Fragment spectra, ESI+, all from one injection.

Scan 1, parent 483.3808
[219.1725,100] [C15H23O+],
[423.3600,26] [C30H47O+ (C2H4O2 lost)],
[483.3800,25] [C32H51O3+ (precursor)],
[191.1783,10],
[220.1773,10],
[233.1890,9] [C16H25O+],
[205.1922,6],
[177.1617,5] [C13H21+],
[424.3661,4]
Which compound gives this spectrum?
Ion C32H51O3+, likely [M+H]+ of C32H50O3; structure open. Class: Prenol lipids. (p = 0.90). Retention time: 866 s.

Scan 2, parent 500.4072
[423.3580,100] [C30H47O+ (C2H7NO2 lost)],
[465.3687,48] [C32H49O2+ (H2O + NH3 lost)],
[483.3762,24],
[405.3501,18] [C30H45+ (C2H9NO3 lost)],
[424.3608,18],
[191.1779,15],
[466.3761,12] [C32H50O2+•],
[217.1920,10],
[203.1791,9],
[177.1630,9] [C13H21+]
What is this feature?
Ion C32H54NO3+, likely [M+NH4]+ of C32H50O3; structure open. (p = 0.94). Retention time: 870 s.

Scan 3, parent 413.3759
[413.3755,100] [C29H49O+ (precursor)],
[395.3638,67] [C29H47+ (H2O lost)],
[159.1159,27] [C12H15+],
[396.3671,16],
[161.1309,12] [C12H17+],
[177.1261,10] [C12H17O+],
[173.1308,10] [C13H17+],
[255.2099,7] [C19H27+],
[213.1622,7] [C16H21+],
[147.1163,6] [C11H15+]
Best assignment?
Composition C29H49O+; not identified further. Class: Steroids and steroid derivatives. (p = 0.99). Retention time: 871 s.

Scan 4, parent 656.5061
[313.2714,100] [C19H37O3+],
[507.4042,54] [C34H53NO2+•],
[241.1424,42] [C13H21O4+],
[273.1847,22],
[314.2733,17],
[479.3765,15],
[121.1002,14],
[587.4564,12],
[227.1267,11] [C12H19O4+],
[508.4102,11]
Which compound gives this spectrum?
Composition C37H70NO8+; not identified further. (p = 0.99). Retention time: 874 s.

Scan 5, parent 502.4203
[425.3760,100] [C30H49O+ (C2H7NO2 lost)],
[407.3650,41] [C30H47+ (C2H9NO3 lost)],
[424.3657,26] [C30H48O+•],
[207.1757,25],
[191.1789,24],
[329.2827,22] [C23H37O+],
[467.3565,20],
[485.3672,20],
[217.1937,20] [C16H25+],
[426.3796,20]
Best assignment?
Ion C32H56NO3+, likely [M+NH4]+ of C32H52O3; structure open. (p = 0.92). Retention time: 877 s.

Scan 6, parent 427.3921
[427.3907,100] [C30H51O+ (precursor)],
[205.1943,61] [C15H25+],
[109.1002,26] [C8H13+],
[85.0647,23] [C5H9O+],
[95.0852,19] [C7H11+],
[191.1789,19],
[221.1886,17] [C15H25O+],
[209.1878,17] [C14H25O+],
[217.1936,13] [C16H25+],
[313.2876,13] [C23H37+]
Best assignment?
Ion C30H51O+, likely [M+H]+ of C30H50O; structure open. (p = 0.95). Retention time: 880 s.

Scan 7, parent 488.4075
[453.3693,100] [C31H49O2+ (H2O + NH3 lost)],
[435.3581,41] [C31H47O+ (2 H2O + NH3 lost)],
[471.3803,38] [C31H51O3+ (NH3 lost)],
[411.3593,34] [C29H47O+ (C2H7NO2 lost)],
[454.3709,20],
[191.1780,12],
[393.3484,10] [C29H45+ (C2H9NO3 lost)],
[205.1925,9],
[205.1589,8],
[436.3624,7]
What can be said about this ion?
Composition C31H54NO3+; not identified further. (p = 1.00). Retention time: 884 s.

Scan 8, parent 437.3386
[437.3398,100] [C30H45O2+ (precursor)],
[205.1934,18] [C15H25+],
[349.2878,14] [C26H37+ (C4H8O2 lost)],
[419.3275,14] [C30H43O+ (H2O lost)],
[191.1761,5],
[171.1181,4],
[165.0896,4] [C10H13O2+],
[137.1314,3] [C10H17+],
[203.1833,3],
[206.1948,3]
What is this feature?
Composition C30H45O2+; not identified further. (p = 0.98). Retention time: 887 s.

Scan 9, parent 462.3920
[385.3439,100] [C27H45O+ (C2H7NO2 lost)],
[386.3470,20],
[445.3634,16] [C29H49O3+ (NH3 lost)],
[205.1946,11] [C15H25+],
[462.3910,9] [C29H52NO3+ (precursor)],
[111.0801,6] [C7H11O+],
[384.3318,5]
Annotation?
Ion C29H52NO3+, likely [M+NH4]+ of C29H48O3; structure open. (p = 0.97). Retention time: 891 s.

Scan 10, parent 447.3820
[411.3600,100] [C29H47O+ (2 H2O lost)],
[393.3488,54] [C29H45+ (3 H2O lost)],
[412.3622,24],
[429.3694,22] [C29H49O2+ (H2O lost)],
[394.3520,13],
[383.3648,9] [C28H47+ (CH2O2 + H2O lost)],
[159.1155,6] [C12H15+],
[173.1308,6] [C13H17+],
[157.0994,5] [C12H13+],
[430.3711,5]
What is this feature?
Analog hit: cholestan-6-oxo-3,5-diol (LMST01010126) | CC(C)CCCC(C)C1CCC2C3CC(=O)C4(O)CC(O)CCC4(C)C3CCC12C | [M+H]+ | delta +28.0313 | +C2H4. Likely C29H50O3, observed as [M+H]+. The formula is firmer than the structure. Retention time: 898 s.

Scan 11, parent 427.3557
[427.3552,100] [C29H47O2+ (precursor)],
[409.3444,39] [C29H45O+ (H2O lost)],
[231.2089,24] [C17H27+],
[137.1317,16] [C10H17+],
[205.1941,14] [C15H25+],
[191.1779,11],
[411.3570,10],
[391.3495,9],
[410.3493,9],
[95.0841,8] [C7H11+]
What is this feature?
Best ion formula, uncertain: C29H47O2+. (p = 0.88). Retention time: 898 s.

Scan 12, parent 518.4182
[441.3706,100] [C30H49O2+ (C2H7NO2 lost)],
[442.3726,19],
[137.1320,18] [C10H17+],
[191.1782,9],
[203.1777,9] [C15H23+],
[423.3582,9] [C30H47O+ (C2H9NO3 lost)],
[95.0847,8] [C7H11+],
[483.3784,7],
[149.1318,7],
[109.1002,6] [C8H13+]
Which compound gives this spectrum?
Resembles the [M+NH4]+ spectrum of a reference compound (CC(=O)OC1CC(=O)C2(C)C(CCC3(C)C2CCC2C4(C)CCC(C(C)C)=C4CCC23C)C1(C)C, m/z 500.4098); the precursor differs by +H2O. That gives C32H56NO4+. The formula is firmer than the structure. Retention time: 899 s.

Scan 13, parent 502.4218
[425.3749,100] [C30H49O+ (C2H7NO2 lost)],
[426.3781,24],
[407.3631,23] [C30H47+ (C2H9NO3 lost)],
[467.3835,17] [C32H51O2+ (H2O + NH3 lost)],
[137.1306,12] [C10H17+],
[217.1937,12] [C16H25+],
[191.1772,11],
[424.3662,9],
[257.2221,6],
[485.3610,6]
What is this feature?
Ion C32H56NO3+, likely [M+NH4]+ of C32H52O3; structure open. Class: Prenol lipids. (p = 0.93). Retention time: 899 s.

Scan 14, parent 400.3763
[365.3389,100] [C24H45O2+ (H2O + NH3 lost)],
[337.3426,22] [C23H45O+ (CH5NO2 lost)],
[366.3413,17],
[383.3458,8],
[347.3271,6] [C24H43O+ (2 H2O + NH3 lost)],
[329.3168,5] [C24H41+ (H9NO3 lost)],
[338.3482,4]
What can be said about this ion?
Composition C24H50NO3+; not identified further. (p = 0.98). Retention time: 910 s.

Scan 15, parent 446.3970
[429.3702,100] [C29H49O2+ (NH3 lost)],
[430.3728,24],
[412.3659,23] [C29H48O+•],
[411.3579,22] [C29H47O+ (H2O + NH3 lost)],
[393.3481,7] [C29H45+ (2 H2O + NH3 lost)],
[428.3591,6],
[397.3439,5] [C28H45O+ (CH7NO lost)]
Identity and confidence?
Ion C29H52NO2+, likely [M+NH4]+ of C29H48O2; structure open. (p = 0.94). Retention time: 911 s.

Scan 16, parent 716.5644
[554.5107,100] [C34H68NO4+],
[536.4984,42] [C34H66NO3+],
[555.5119,20],
[537.5056,11]
What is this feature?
[M+H-H2O]+ of HexCer 34:0;O4, C40H79NO10. (p = 0.96). Retention time: 912 s.

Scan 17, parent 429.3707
[429.3690,100] [C29H49O2+ (precursor)],
[412.3663,87] [C29H48O+•],
[397.3436,44] [C28H45O+ (CH4O lost)],
[411.3596,39] [C29H47O+ (H2O lost)],
[413.3706,30],
[394.3570,22] [C29H46+•],
[95.0846,13] [C7H11+],
[384.3361,11] [C27H44O+•],
[109.0991,10],
[395.3614,9]
What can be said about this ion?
Composition C29H49O2+; not identified further. Class: Steroids and steroid derivatives. (p = 1.00). Retention time: 913 s.

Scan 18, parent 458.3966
[441.3698,100] [C30H49O2+ (NH3 lost)],
[423.3581,40] [C30H47O+ (H2O + NH3 lost)],
[442.3722,22],
[424.3593,9],
[151.1103,7] [C10H15O+],
[205.1937,6] [C15H25+],
[191.1775,6],
[219.2074,5],
[219.1739,5] [C15H23O+],
[405.3471,5] [C30H45+ (2 H2O + NH3 lost)]
What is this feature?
Composition C30H52NO2+; not identified further. (p = 1.00). Retention time: 929 s.

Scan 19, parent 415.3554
[151.0744,100] [C9H11O2+],
[415.3542,70] [C28H47O2+ (precursor)],
[191.1054,20] [C12H15O2+],
[177.0889,17] [C11H13O2+],
[205.1198,12],
[149.0947,11] [C10H13O+],
[163.0739,6] [C10H11O2+],
[152.0771,6],
[219.1366,5] [C14H19O2+],
[275.1993,4] [C18H27O2+]
Annotation?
Composition C28H47O2+; not identified further. (p = 0.99). Retention time: 937 s.

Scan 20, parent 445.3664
[445.3641,100] [C29H49O3+ (precursor)],
[139.0748,65] [C8H11O2+],
[307.2961,49] [C21H39O+],
[289.2875,34] [C21H37+],
[193.0847,25] [C11H13O3+],
[427.3546,20] [C29H47O2+ (H2O lost)],
[163.1463,17] [C12H19+],
[165.0533,14] [C9H9O3+],
[149.1322,12],
[111.1155,12] [C8H15+]
Which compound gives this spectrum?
Composition C29H49O3+; not identified further. (p = 0.91). Retention time: 938 s.

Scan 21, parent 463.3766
[445.3632,100] [C29H49O3+ (H2O lost)],
[177.0904,74] [C11H13O2+],
[463.3751,56] [C29H51O4+ (precursor)],
[446.3675,25],
[427.3564,24],
[139.0742,19] [C8H11O2+],
[403.3528,13] [C27H47O2+ (C2H4O2 lost)],
[399.3600,11] [C28H47O+ (CH2O2 + H2O lost)],
[167.0688,10] [C9H11O3+],
[417.3698,8] [C28H49O2+ (CH2O2 lost)]
Identity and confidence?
Ion C29H51O4+, likely [M+H]+ of C29H50O4; structure open. (p = 0.85). Retention time: 939 s.
Ranked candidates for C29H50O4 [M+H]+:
  CC1=C(C)C(=O)C2(CCC(C)(O)CCCC(C)CCCC(C)CCCC(C)C)OC2(C)C1=O, p=0.12
  Alpha-Tocospiro A, CC(=O)C1(O)C(C)=C(C)C(=O)C12CCC(C)(CCCC(C)CCCC(C)CCCC(C)C)O2, p=0.11
  CC1=C(CCC(C)(O)CCCC(C)CCCC(C)CCCC(C)C)C(=O)C2(C)OC2(C)C1=O, p=0.11
  CC(=O)C12OC(C)(CCCC(C)CCCC(C)CCCC(C)C)CCC1(O)C(=O)C(C)=C2C, p=0.05
  CC1=C2CCC(C)(CCCC(C)CCCC(C)CCCC(C)C)OC23OC3(C)C(C)(O)C1=O, p=0.03
  other, p=0.58

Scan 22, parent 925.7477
[445.3647,100] [C29H49O3+],
[446.3680,20],
[139.0744,18] [C8H11O2+],
[307.2976,15] [C21H39O+],
[289.2872,13] [C21H37+],
[193.0847,9] [C11H13O3+],
[427.3541,7] [C29H47O2+],
[463.3701,6]
Which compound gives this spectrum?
Composition C58H101O8+; not identified further. (p = 0.90). Retention time: 939 s.

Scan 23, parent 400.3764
[127.1110,100] [C8H15O+],
[109.1003,53] [C8H13+],
[383.3497,40] [C24H47O3+ (NH3 lost)],
[239.2346,29] [C16H31O+],
[145.1215,13] [C8H17O2+],
[384.3532,8],
[83.0860,6] [C6H11+],
[128.1134,5]
What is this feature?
Composition C24H50NO3+; not identified further. (p = 1.00). Retention time: 940 s.

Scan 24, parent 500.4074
[423.3592,100] [C30H47O+ (C2H7NO2 lost)],
[327.2665,22] [C23H35O+],
[424.3619,20],
[405.3475,18] [C30H45+ (C2H9NO3 lost)],
[179.1782,16] [C13H23+],
[500.4090,14] [C32H54NO3+ (precursor)],
[483.3784,10] [C32H51O3+ (NH3 lost)],
[217.1913,10],
[313.2513,8] [C22H33O+],
[191.1790,8]
What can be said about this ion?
Ion C32H54NO3+, likely [M+NH4]+ of C32H50O3; structure open. (p = 0.94). Retention time: 944 s.

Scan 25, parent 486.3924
[469.3631,100] [C31H49O3+ (NH3 lost)],
[437.3369,62] [C30H45O2+ (CH7NO lost)],
[455.3492,42] [C30H47O3+ (CH5N lost)],
[419.3263,26] [C30H43O+ (CH9NO2 lost)],
[205.1942,21] [C15H25+],
[470.3674,20],
[233.1895,19] [C16H25O+],
[189.1622,17] [C14H21+],
[109.1000,15] [C8H13+],
[409.3791,15] [C30H49+ (CH3NO3 lost)]
Best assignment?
The ion is best explained as C31H52NO3+. Retention time: 948 s.

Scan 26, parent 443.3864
[425.3750,100] [C30H49O+ (H2O lost)],
[443.3853,86] [C30H51O2+ (precursor)],
[426.3780,24],
[273.2565,14] [C20H33+],
[424.3626,13],
[267.2670,10] [C18H35O+],
[407.3602,9],
[205.1928,8] [C15H25+],
[109.1004,5] [C8H13+],
[95.0845,5] [C7H11+]
What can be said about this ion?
Composition C30H51O2+; not identified further. (p = 1.00). Retention time: 952 s.

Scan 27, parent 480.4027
[463.3743,100] [C29H51O4+ (NH3 lost)],
[167.0687,42] [C9H11O3+],
[403.3496,35],
[445.3626,27] [C29H49O3+ (H2O + NH3 lost)],
[337.3414,26],
[464.3781,21],
[125.0577,13],
[127.0379,10] [C6H7O3+],
[409.3435,8] [C29H45O+ (H9NO3 lost)],
[446.3708,7]
Which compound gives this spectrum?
Ion C29H54NO4+, likely [M+NH4]+ of C29H50O4; structure open. (p = 0.97). Retention time: 954 s.
Ranked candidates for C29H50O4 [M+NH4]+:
  Alpha-Tocospiro A, CC(=O)C1(O)C(C)=C(C)C(=O)C12CCC(C)(CCCC(C)CCCC(C)CCCC(C)C)O2, p=0.37
  CC(=O)C12OC(C)(CCCC(C)CCCC(C)CCCC(C)C)CCC1(O)C(=O)C(C)=C2C, p=0.15
  other, p=0.48

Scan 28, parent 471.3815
[471.3786,100] [C31H51O3+ (precursor)],
[439.3532,51] [C30H47O2+ (CH4O lost)],
[453.3657,30],
[191.1772,21],
[397.3427,19] [C28H45O+ (C3H6O2 lost)],
[203.1783,18] [C15H23+],
[421.3429,18] [C30H45O+ (CH6O2 lost)],
[205.1930,17] [C15H25+],
[217.1938,13] [C16H25+],
[189.1613,12]
Identity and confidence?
Composition C31H51O3+; not identified further. (p = 0.99). Retention time: 957 s.
Ranked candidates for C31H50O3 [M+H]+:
  COC1CCC2(C)C(CCC3(C)C2CC=C2C4CC(C)(C)CCC4(C(=O)O)CCC23C)C1(C)C, p=0.20
  COC(=O)C12CCC(C)C(C)C1C1=CCC3C4(C)CCC(C)(O)C(C)C4CCC3(C)C1(C)CC2, p=0.07
  C=C(C)C1CCC2(C(=O)O)CCC3(C)C(CCC4C5(C)CCC(OC)C(C)(C)C5CCC43C)C12, p=0.05
  other, p=0.68

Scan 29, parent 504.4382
[409.3805,100] [C30H49+ (C2H9NO3 lost)],
[427.3893,45] [C30H51O+ (C2H7NO2 lost)],
[219.2094,44] [C16H27+],
[231.2087,36] [C17H27+],
[179.1781,29] [C13H23+],
[191.1772,25],
[410.3860,18],
[109.0993,15],
[469.3995,13] [C32H53O2+ (H2O + NH3 lost)],
[426.3774,12]
Identity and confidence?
Ion C32H58NO3+, likely [M+NH4]+ of C32H54O3; structure open. (p = 0.97). Retention time: 966 s.

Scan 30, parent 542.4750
[269.2090,100] [C16H29O3+],
[251.1981,33] [C16H27O2+],
[239.2342,31] [C16H31O+],
[270.2120,11],
[525.4414,10],
[507.4371,7] [C32H59O4+ (H2O + NH3 lost)],
[95.0837,4]
Identity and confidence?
Ion C32H64NO5+, likely [M+NH4]+ of C32H60O5; structure open. (p = 0.97). Retention time: 967 s.

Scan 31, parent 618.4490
[287.2344,100] [C20H31O+],
[583.4079,62] [C40H55O3+ (H2O + NH3 lost)],
[137.1315,54] [C10H17+],
[565.4017,39] [C40H53O2+ (2 H2O + NH3 lost)],
[269.2240,39] [C20H29+],
[271.1673,24] [C18H23O2+],
[143.1051,16] [C8H15O2+],
[584.4089,15],
[288.2370,11],
[553.4008,9] [C39H53O2+ (CH7NO2 lost)]
Best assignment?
Ion C40H60NO4+, likely [M+NH4]+ of C40H56O4; structure open. Class: Prenol lipids. (p = 0.93). Retention time: 970 s.

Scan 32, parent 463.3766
[445.3641,100] [C29H49O3+ (H2O lost)],
[177.0897,62] [C11H13O2+],
[463.3747,58] [C29H51O4+ (precursor)],
[446.3686,23],
[427.3564,17],
[139.0742,15] [C8H11O2+],
[403.3512,12],
[417.3687,9] [C28H49O2+ (CH2O2 lost)],
[399.3595,8] [C28H47O+ (CH2O2 + H2O lost)],
[167.0685,8] [C9H11O3+]
Best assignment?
Composition C29H51O4+; not identified further. (p = 1.00). Retention time: 971 s.

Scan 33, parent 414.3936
[141.1259,100] [C9H17O+],
[397.3646,69] [C25H49O3+ (NH3 lost)],
[123.1158,67] [C9H15+],
[239.2351,49] [C16H31O+],
[379.3875,27],
[398.3678,13],
[83.0865,11],
[396.3882,11],
[159.1373,10] [C9H19O2+],
[81.0704,9]
Best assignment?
Ion C25H52NO3+, likely [M+NH4]+ of C25H48O3; structure open. (p = 0.91). Retention time: 974 s.

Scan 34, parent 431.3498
[431.3491,100] [C28H47O3+ (precursor)],
[167.0690,36] [C9H11O3+],
[413.3390,5] [C28H45O2+ (H2O lost)],
[97.0993,3],
[369.3497,3] [C27H45+ (CH2O3 lost)],
[168.0717,3],
[177.0877,3],
[111.1153,3] [C8H15+],
[83.0860,3],
[221.1179,2]
Best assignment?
Composition C28H47O3+; not identified further. (p = 0.97). Retention time: 975 s.

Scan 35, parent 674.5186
[313.2713,100] [C19H37O3+],
[267.1567,35] [C15H23O4+],
[467.3702,30] [C28H51O5+],
[401.2495,24] [C21H37O7+],
[193.1202,16] [C12H17O2+],
[505.3850,15],
[139.1101,14] [C9H15O+],
[229.1430,14] [C12H21O4+],
[314.2745,11],
[109.0998,11] [C8H13+]
Identity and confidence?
Ion C37H72NO9+, likely [M+NH4]+ of C37H68O9; structure open. Class: Glycerolipids. (p = 0.96). Retention time: 977 s.

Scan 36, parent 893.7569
[429.3699,100] [C29H49O2+],
[430.3734,19],
[165.0893,13] [C10H13O2+]
Annotation?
Composition C58H101O6+; not identified further. (p = 0.97). Retention time: 989 s.

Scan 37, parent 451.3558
[451.3532,100] [C31H47O2+ (precursor)],
[187.0738,24] [C12H11O2+],
[391.3551,9],
[185.0936,5],
[227.1056,4] [C15H15O2+],
[433.3457,3] [C31H45O+ (H2O lost)],
[241.1197,3] [C16H17O2+],
[197.0954,2] [C14H13O+],
[211.1067,2],
[188.0773,2]
Best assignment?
Composition C31H47O2+; not identified further. Class: Prenol lipids. (p = 0.99). Retention time: 992 s.

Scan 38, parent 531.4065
[531.4037,100] [C30H59O5S+ (precursor)],
[104.9996,100] [C3H5O2S+],
[345.2072,55] [C18H33O4S+],
[273.1853,32] [C15H29O2S+],
[123.0091,29],
[291.1962,28] [C15H31O3S+],
[169.1939,13] [C12H25+],
[97.1000,11] [C7H13+],
[111.1155,11] [C8H15+],
[85.1002,11] [C6H13+]
What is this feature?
[M+H]+ of C30H58O5S; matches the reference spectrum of CCCCCCCCCCCCOC(=O)CCSCCC(=O)OCCCCCCC(O)CCCCC. Chain isomers are possible. Class: Organic acids and derivatives > Carboxylic acids and derivatives. Retention time: 1003 s.

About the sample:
Organism or sample type: Euphorbia abdelkuri
Instrument: maXis
Study design: Pooled ethyl acetate extracts of 43 Euphorbia species from a botanical garden greenhouse were profiled by LC-MS/MS to compare specialized metabolite diversity across species and subgeneric clades. The design is a species survey with one pooled extract per species.
Method: LC-MS/MS reverse phase C18, ESI positive, qTOF maXis II
Material: whole plant, pooled specimens
Extract: ethyl acetate then acetonitrile
Setting: botanical garden greenhouse
Study: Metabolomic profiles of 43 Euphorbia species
Keywords: Euphorbia, LC-MS
Accession: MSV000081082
